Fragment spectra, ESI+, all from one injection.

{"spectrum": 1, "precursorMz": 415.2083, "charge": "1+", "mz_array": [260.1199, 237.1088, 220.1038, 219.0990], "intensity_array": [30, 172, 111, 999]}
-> Composition C22H32NaO6+; not identified further. Likely class: Pyrans. Elutes at 378 s.
Fragment ions: m/z 237.1088 C11H18NaO4+; m/z 219.0990 C11H16NaO3+

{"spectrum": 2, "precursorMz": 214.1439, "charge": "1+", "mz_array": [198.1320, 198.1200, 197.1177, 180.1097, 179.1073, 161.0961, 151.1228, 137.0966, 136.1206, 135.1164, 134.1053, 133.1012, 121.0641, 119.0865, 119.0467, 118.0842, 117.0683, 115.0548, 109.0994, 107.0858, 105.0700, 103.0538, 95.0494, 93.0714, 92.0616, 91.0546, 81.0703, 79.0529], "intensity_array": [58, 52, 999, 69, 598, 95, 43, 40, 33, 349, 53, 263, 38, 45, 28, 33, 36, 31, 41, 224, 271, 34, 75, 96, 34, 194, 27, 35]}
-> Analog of Homoanatoxin-a (CCC(=O)C1=CCCC2CCC1N2); mass difference +34.0055, +H2O2. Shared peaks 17, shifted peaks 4. Ion C11H20NO3+, neutral C11H19NO3. The formula is firmer than the structure. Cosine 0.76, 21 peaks. Elutes at 378 s.
Fragment ions: m/z 197.1177 C11H17O3+ loss of NH3; m/z 179.1073 C11H15O2+ loss of H2O + NH3; m/z 137.0966 C9H13O+ loss of C2H7NO2; m/z 135.1164 C10H15+ loss of CH5NO3; m/z 121.0641 C8H9O+ loss of C3H11NO2; m/z 119.0865 C9H11+ loss of C2H9NO3; m/z 107.0858 C8H11+; m/z 105.0700 C8H9+; m/z 95.0494 C6H7O+; m/z 91.0546 C7H7+; m/z 81.0703 C6H9+

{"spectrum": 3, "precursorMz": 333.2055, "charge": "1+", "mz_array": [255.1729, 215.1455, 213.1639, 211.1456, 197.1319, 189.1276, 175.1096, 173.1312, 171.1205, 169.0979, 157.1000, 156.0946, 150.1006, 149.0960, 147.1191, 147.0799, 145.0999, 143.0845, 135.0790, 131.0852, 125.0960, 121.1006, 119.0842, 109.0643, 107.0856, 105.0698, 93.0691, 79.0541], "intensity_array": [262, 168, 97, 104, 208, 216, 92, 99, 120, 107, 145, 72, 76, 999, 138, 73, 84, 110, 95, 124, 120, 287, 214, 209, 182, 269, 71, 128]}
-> Composition C20H29O4+; not identified further. Elutes at 530 s.
Fragment ions: m/z 255.1729 C18H23O+ loss of C2H6O3; m/z 213.1639 C16H21+; m/z 197.1319 C15H17+; m/z 189.1276 C13H17O+; m/z 149.0960 C10H13O+; m/z 147.0799 C10H11O+; m/z 131.0852 C10H11+; m/z 125.0960 C8H13O+; m/z 121.1006 C9H13+; m/z 109.0643 C7H9O+; m/z 107.0856 C8H11+; m/z 105.0698 C8H9+; m/z 93.0691 C7H9+; m/z 79.0541 C6H7+

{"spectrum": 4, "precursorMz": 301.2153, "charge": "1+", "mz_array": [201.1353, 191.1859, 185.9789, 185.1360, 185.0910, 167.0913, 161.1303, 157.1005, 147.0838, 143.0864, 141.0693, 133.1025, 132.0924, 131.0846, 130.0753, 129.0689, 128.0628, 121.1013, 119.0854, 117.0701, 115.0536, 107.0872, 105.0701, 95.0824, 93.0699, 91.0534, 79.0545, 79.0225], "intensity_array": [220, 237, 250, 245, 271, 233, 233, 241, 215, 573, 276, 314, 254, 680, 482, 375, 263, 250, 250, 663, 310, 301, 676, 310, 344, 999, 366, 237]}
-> Composition C20H29O2+; not identified further. Elutes at 536 s.
Fragment ions: m/z 157.1005 C12H13+; m/z 143.0864 C11H11+; m/z 141.0693 C11H9+; m/z 132.0924 C10H12+•; m/z 131.0846 C10H11+; m/z 129.0689 C10H9+; m/z 128.0628 C10H8+•; m/z 121.1013 C9H13+; m/z 119.0854 C9H11+; m/z 117.0701 C9H9+; m/z 115.0536 C9H7+; m/z 105.0701 C8H9+; m/z 93.0699 C7H9+; m/z 91.0534 C7H7+; m/z 79.0545 C6H7+

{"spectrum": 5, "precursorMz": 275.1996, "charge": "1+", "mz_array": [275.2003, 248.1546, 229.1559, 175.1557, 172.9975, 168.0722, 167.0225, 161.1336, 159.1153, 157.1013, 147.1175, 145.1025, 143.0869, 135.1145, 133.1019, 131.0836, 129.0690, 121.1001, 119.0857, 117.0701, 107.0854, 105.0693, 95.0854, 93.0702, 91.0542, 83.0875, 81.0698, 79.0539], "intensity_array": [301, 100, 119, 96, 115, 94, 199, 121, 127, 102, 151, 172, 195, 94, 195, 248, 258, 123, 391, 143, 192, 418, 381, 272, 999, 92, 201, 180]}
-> Composition C18H27O2+; not identified further. Elutes at 544 s.
Fragment ions: m/z 275.2003 precursor; m/z 157.1013 C12H13+; m/z 147.1175 C11H15+; m/z 133.1019 C10H13+; m/z 129.0690 C10H9+; m/z 119.0857 C9H11+; m/z 117.0701 C9H9+; m/z 107.0854 C8H11+; m/z 105.0693 C8H9+; m/z 95.0854 C7H11+; m/z 93.0702 C7H9+; m/z 91.0542 C7H7+; m/z 81.0698 C6H9+; m/z 79.0539 C6H7+

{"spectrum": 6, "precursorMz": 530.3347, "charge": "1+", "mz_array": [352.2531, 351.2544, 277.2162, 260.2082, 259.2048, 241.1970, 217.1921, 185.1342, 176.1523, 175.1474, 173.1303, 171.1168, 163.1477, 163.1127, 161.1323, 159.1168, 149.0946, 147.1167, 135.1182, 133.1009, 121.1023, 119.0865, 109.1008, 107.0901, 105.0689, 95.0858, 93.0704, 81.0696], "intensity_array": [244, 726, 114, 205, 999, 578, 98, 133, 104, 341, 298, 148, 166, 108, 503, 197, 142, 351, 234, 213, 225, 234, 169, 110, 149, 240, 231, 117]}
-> Likely formula C27H44O9 ([M+NH4]+, ion C27H48NO9+). Elutes at 550 s.
Fragment ions: m/z 351.2544 C21H35O4+; m/z 277.2162 C18H29O2+; m/z 259.2048 C18H27O+; m/z 175.1474 C13H19+; m/z 171.1168 C13H15+; m/z 163.1477 C12H19+; m/z 161.1323 C12H17+; m/z 159.1168 C12H15+; m/z 147.1167 C11H15+; m/z 133.1009 C10H13+; m/z 119.0865 C9H11+; m/z 109.1008 C8H13+; m/z 105.0689 C8H9+; m/z 95.0858 C7H11+; m/z 93.0704 C7H9+; m/z 81.0696 C6H9+

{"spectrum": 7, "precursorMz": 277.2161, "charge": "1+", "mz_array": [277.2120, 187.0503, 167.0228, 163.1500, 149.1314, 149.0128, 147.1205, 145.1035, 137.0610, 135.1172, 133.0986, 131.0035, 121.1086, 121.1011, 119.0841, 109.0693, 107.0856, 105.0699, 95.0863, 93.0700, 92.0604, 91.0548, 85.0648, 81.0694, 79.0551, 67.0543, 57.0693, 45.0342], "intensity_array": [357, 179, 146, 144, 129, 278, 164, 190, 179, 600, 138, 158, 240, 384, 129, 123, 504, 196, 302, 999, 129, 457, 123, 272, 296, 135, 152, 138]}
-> Composition C18H29O2+; not identified further. Elutes at 559 s.
Fragment ions: m/z 149.1314 C11H17+; m/z 135.1172 C10H15+; m/z 121.1011 C9H13+; m/z 107.0856 C8H11+; m/z 105.0699 C8H9+; m/z 95.0863 C7H11+; m/z 93.0700 C7H9+; m/z 91.0548 C7H7+; m/z 85.0648 C5H9O+; m/z 81.0694 C6H9+; m/z 79.0551 C6H7+; m/z 67.0543 C5H7+; m/z 57.0693 C4H9+; m/z 45.0342 C2H5O+

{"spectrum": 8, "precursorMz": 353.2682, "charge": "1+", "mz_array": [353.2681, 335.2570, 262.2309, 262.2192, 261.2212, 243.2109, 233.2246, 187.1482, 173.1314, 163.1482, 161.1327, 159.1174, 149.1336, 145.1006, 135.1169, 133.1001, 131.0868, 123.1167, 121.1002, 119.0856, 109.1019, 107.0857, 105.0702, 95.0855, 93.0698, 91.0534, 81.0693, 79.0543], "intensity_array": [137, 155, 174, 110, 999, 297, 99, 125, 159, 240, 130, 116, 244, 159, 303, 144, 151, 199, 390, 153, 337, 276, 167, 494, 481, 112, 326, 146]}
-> Composition C21H37O4+; not identified further. Likely class: Fatty Acyls. Elutes at 561 s.
Fragment ions: m/z 353.2681 precursor; m/z 335.2570 C21H35O3+ loss of H2O; m/z 261.2212 C18H29O+ loss of C3H8O3; m/z 243.2109 C18H27+; m/z 187.1482 C14H19+; m/z 173.1314 C13H17+; m/z 163.1482 C12H19+; m/z 161.1327 C12H17+; m/z 159.1174 C12H15+; m/z 145.1006 C11H13+; m/z 135.1169 C10H15+; m/z 123.1167 C9H15+; m/z 121.1002 C9H13+; m/z 119.0856 C9H11+; m/z 109.1019 C8H13+; m/z 107.0857 C8H11+; m/z 105.0702 C8H9+; m/z 95.0855 C7H11+; m/z 93.0698 C7H9+; m/z 91.0534 C7H7+; m/z 81.0693 C6H9+; m/z 79.0543 C6H7+

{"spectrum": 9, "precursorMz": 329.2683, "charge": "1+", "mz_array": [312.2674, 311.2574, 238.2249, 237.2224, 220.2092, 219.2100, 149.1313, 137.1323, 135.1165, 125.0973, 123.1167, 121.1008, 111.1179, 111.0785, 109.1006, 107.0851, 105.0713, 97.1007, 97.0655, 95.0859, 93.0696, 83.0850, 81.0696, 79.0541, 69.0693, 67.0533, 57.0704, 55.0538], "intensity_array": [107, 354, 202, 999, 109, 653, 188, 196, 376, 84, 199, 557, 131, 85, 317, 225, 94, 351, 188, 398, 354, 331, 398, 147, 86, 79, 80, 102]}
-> Likely formula C19H36O4 ([M+H]+, ion C19H37O4+). Likely class: Glycerolipids. Elutes at 565 s.
Fragment ions: m/z 311.2574 C19H35O3+ loss of H2O; m/z 237.2224 C16H29O+ loss of C3H8O3; m/z 219.2100 C16H27+; m/z 137.1323 C10H17+; m/z 135.1165 C10H15+; m/z 123.1167 C9H15+; m/z 121.1008 C9H13+; m/z 109.1006 C8H13+; m/z 107.0851 C8H11+; m/z 97.1007 C7H13+; m/z 97.0655 C6H9O+; m/z 95.0859 C7H11+; m/z 93.0696 C7H9+; m/z 83.0850 C6H11+; m/z 81.0696 C6H9+; m/z 79.0541 C6H7+; m/z 69.0693 C5H9+; m/z 67.0533 C5H7+; m/z 57.0704 C4H9+; m/z 55.0538 C4H7+

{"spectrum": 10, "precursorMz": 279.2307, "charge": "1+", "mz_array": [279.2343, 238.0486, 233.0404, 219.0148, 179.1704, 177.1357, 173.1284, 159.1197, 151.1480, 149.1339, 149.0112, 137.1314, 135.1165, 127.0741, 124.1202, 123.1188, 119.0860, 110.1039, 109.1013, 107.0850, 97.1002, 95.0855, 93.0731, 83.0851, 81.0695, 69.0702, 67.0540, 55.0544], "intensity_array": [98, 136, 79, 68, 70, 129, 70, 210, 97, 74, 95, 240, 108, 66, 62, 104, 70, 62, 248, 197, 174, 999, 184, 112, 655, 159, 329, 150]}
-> Composition C18H31O2+; not identified further. Elutes at 572 s.
Fragment ions: m/z 279.2343 precursor; m/z 151.1480 C11H19+; m/z 135.1165 C10H15+; m/z 119.0860 C9H11+; m/z 109.1013 C8H13+; m/z 107.0850 C8H11+; m/z 97.1002 C7H13+; m/z 95.0855 C7H11+; m/z 83.0851 C6H11+; m/z 81.0695 C6H9+; m/z 69.0702 C5H9+; m/z 67.0540 C5H7+; m/z 55.0544 C4H7+

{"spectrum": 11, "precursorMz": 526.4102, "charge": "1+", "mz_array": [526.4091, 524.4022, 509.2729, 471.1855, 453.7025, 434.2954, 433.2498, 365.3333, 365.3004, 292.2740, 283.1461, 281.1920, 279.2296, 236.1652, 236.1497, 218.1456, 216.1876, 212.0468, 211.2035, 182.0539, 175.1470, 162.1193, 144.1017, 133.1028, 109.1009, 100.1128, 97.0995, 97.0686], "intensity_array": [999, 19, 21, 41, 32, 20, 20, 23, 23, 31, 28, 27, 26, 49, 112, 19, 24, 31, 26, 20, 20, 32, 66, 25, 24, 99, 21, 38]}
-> LDGTS 20:2, C30H55NO6, [M+H]+; lyso-DGTS or lyso-DGTA betaine lipid by its class-specific fragments. Elutes at 573 s.
Fragment ions: m/z 526.4091 precursor; m/z 236.1652 C14H22NO2+; m/z 236.1497 C10H22NO5+; m/z 216.1876 C16H24+•; m/z 175.1470 C13H19+; m/z 144.1017 C7H14NO2+; m/z 109.1009 C8H13+; m/z 100.1128 C6H14N+

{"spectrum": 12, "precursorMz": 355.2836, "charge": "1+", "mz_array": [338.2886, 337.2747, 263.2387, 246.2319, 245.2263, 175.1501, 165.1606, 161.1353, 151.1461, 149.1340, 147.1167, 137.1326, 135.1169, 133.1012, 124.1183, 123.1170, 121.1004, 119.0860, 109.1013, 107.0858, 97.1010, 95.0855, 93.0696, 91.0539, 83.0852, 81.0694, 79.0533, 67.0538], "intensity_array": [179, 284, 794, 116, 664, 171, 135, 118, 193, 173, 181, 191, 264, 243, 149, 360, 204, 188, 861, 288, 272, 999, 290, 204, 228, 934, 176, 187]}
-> Composition C21H39O4+; not identified further. Elutes at 575 s.
Fragment ions: m/z 337.2747 C21H37O3+ loss of H2O; m/z 245.2263 C18H29+; m/z 147.1167 C11H15+; m/z 137.1326 C10H17+; m/z 135.1169 C10H15+; m/z 133.1012 C10H13+; m/z 123.1170 C9H15+; m/z 121.1004 C9H13+; m/z 119.0860 C9H11+; m/z 109.1013 C8H13+; m/z 107.0858 C8H11+; m/z 97.1010 C7H13+; m/z 95.0855 C7H11+; m/z 93.0696 C7H9+; m/z 91.0539 C7H7+; m/z 83.0852 C6H11+; m/z 81.0694 C6H9+; m/z 79.0533 C6H7+; m/z 67.0538 C5H7+

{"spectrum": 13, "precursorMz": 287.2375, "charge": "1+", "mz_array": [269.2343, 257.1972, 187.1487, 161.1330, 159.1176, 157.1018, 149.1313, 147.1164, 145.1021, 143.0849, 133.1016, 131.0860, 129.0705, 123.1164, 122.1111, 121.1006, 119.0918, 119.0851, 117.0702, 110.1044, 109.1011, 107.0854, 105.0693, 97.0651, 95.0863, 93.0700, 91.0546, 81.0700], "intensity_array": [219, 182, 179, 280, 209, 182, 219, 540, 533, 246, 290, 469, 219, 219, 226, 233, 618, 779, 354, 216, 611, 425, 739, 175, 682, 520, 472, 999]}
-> Composition C20H31O+; not identified further. Elutes at 581 s.
Fragment ions: m/z 187.1487 C14H19+; m/z 161.1330 C12H17+; m/z 159.1176 C12H15+; m/z 157.1018 C12H13+; m/z 147.1164 C11H15+; m/z 145.1021 C11H13+; m/z 143.0849 C11H11+; m/z 133.1016 C10H13+; m/z 131.0860 C10H11+; m/z 129.0705 C10H9+; m/z 123.1164 C9H15+; m/z 121.1006 C9H13+; m/z 119.0851 C9H11+; m/z 117.0702 C9H9+; m/z 109.1011 C8H13+; m/z 107.0854 C8H11+; m/z 105.0693 C8H9+; m/z 97.0651 C6H9O+; m/z 95.0863 C7H11+; m/z 93.0700 C7H9+; m/z 91.0546 C7H7+; m/z 81.0700 C6H9+

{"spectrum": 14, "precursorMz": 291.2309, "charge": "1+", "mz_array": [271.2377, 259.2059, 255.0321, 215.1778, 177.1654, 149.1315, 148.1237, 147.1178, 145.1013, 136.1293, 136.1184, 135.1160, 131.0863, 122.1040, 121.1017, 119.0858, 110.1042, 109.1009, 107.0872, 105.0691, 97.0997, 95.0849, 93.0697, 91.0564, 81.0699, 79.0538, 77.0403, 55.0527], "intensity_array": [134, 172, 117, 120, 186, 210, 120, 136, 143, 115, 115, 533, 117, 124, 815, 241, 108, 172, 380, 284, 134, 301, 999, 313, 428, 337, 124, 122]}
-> Composition C19H31O2+; not identified further. Likely class: Fatty Acyls. Elutes at 601 s.
Fragment ions: m/z 259.2059 C18H27O+ loss of CH4O; m/z 149.1315 C11H17+; m/z 148.1237 C11H16+•; m/z 147.1178 C11H15+; m/z 145.1013 C11H13+; m/z 135.1160 C10H15+; m/z 131.0863 C10H11+; m/z 121.1017 C9H13+; m/z 119.0858 C9H11+; m/z 109.1009 C8H13+; m/z 105.0691 C8H9+; m/z 95.0849 C7H11+; m/z 93.0697 C7H9+; m/z 81.0699 C6H9+; m/z 79.0538 C6H7+

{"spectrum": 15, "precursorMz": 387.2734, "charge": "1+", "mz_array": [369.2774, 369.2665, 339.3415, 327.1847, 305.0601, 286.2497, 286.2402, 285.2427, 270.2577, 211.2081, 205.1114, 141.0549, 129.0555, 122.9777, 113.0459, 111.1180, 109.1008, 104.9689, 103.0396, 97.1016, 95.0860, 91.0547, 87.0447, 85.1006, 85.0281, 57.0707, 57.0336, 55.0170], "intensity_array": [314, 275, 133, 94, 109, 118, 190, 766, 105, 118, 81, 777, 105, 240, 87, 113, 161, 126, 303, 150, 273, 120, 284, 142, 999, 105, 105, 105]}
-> Composition C21H39O6+; not identified further. Elutes at 614 s.
Fragment ions: m/z 285.2427 C17H33O3+; m/z 141.0549 C7H9O3+; m/z 129.0555 C6H9O3+; m/z 109.1008 C8H13+; m/z 103.0396 C4H7O3+; m/z 97.1016 C7H13+; m/z 95.0860 C7H11+; m/z 91.0547 C7H7+; m/z 87.0447 C4H7O2+; m/z 85.1006 C6H13+; m/z 85.0281 C4H5O2+; m/z 57.0707 C4H9+; m/z 57.0336 C3H5O+; m/z 55.0170 C3H3O+

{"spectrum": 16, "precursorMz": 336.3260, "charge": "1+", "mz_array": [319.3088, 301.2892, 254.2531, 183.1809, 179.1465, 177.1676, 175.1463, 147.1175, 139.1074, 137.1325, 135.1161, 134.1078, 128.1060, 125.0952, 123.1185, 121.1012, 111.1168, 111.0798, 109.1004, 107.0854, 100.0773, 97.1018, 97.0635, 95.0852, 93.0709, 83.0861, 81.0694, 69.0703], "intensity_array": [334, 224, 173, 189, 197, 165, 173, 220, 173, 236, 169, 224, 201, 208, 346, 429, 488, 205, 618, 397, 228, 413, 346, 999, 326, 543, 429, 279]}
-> Composition C22H42NO+; not identified further. Elutes at 616 s.
Fragment ions: m/z 301.2892 C22H37+ loss of H2O + NH3; m/z 147.1175 C11H15+; m/z 137.1325 C10H17+; m/z 135.1161 C10H15+; m/z 128.1060 C7H14NO+; m/z 125.0952 C8H13O+; m/z 121.1012 C9H13+; m/z 111.1168 C8H15+; m/z 111.0798 C7H11O+; m/z 109.1004 C8H13+; m/z 107.0854 C8H11+; m/z 97.1018 C7H13+; m/z 95.0852 C7H11+; m/z 83.0861 C6H11+; m/z 81.0694 C6H9+; m/z 69.0703 C5H9+

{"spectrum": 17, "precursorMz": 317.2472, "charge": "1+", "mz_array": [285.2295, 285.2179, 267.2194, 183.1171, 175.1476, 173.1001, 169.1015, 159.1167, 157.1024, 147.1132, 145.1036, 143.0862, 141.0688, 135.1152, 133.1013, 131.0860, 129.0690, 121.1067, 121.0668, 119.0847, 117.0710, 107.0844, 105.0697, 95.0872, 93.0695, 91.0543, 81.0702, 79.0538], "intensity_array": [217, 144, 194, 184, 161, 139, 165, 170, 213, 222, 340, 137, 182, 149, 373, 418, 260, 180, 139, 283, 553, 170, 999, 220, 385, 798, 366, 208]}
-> Composition C21H33O2+; not identified further. Elutes at 619 s.
Fragment ions: m/z 175.1476 C13H19+; m/z 169.1015 C13H13+; m/z 159.1167 C12H15+; m/z 143.0862 C11H11+; m/z 133.1013 C10H13+; m/z 131.0860 C10H11+; m/z 129.0690 C10H9+; m/z 119.0847 C9H11+; m/z 105.0697 C8H9+; m/z 93.0695 C7H9+; m/z 91.0543 C7H7+; m/z 81.0702 C6H9+; m/z 79.0538 C6H7+

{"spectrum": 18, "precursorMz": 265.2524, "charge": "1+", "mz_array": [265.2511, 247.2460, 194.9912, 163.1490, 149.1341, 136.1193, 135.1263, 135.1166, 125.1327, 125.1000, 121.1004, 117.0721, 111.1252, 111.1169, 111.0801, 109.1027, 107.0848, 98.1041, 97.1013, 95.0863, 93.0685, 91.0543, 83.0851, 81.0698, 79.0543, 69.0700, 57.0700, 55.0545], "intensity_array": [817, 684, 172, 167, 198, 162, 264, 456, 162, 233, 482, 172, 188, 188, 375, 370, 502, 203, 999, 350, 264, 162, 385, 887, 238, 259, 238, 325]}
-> Composition C18H33O+; not identified further. Elutes at 637 s.
Fragment ions: m/z 265.2511 precursor; m/z 163.1490 C12H19+; m/z 135.1166 C10H15+; m/z 125.1327 C9H17+; m/z 121.1004 C9H13+; m/z 111.1169 C8H15+; m/z 111.0801 C7H11O+; m/z 107.0848 C8H11+; m/z 97.1013 C7H13+; m/z 95.0863 C7H11+; m/z 91.0543 C7H7+; m/z 83.0851 C6H11+; m/z 81.0698 C6H9+; m/z 79.0543 C6H7+; m/z 69.0700 C5H9+; m/z 57.0700 C4H9+; m/z 55.0545 C4H7+

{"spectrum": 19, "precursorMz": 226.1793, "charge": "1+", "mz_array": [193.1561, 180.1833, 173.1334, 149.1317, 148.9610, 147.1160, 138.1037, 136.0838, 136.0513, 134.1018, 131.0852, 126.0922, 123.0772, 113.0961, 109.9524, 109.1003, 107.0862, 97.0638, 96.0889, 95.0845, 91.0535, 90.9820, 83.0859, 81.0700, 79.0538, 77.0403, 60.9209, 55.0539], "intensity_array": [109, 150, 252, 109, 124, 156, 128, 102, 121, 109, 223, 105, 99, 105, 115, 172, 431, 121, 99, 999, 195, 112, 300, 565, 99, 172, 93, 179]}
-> Composition C13H24NO2+; not identified further. Elutes at 659 s.
Fragment ions: m/z 173.1334 C13H17+ loss of 2 H2O + NH3; m/z 149.1317 C11H17+ loss of C2H7NO2; m/z 147.1160 C11H15+ loss of C2H9NO2; m/z 131.0852 C10H11+ loss of C3H13NO2; m/z 113.0961 C7H13O+; m/z 109.1003 C8H13+; m/z 107.0862 C8H11+; m/z 97.0638 C6H9O+; m/z 95.0845 C7H11+; m/z 91.0535 C7H7+; m/z 83.0859 C6H11+; m/z 81.0700 C6H9+; m/z 79.0538 C6H7+; m/z 55.0539 C4H7+

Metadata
Source: Dictyotales
Mass spectrometer: UHPLC-ESI-MS qTof
Preparation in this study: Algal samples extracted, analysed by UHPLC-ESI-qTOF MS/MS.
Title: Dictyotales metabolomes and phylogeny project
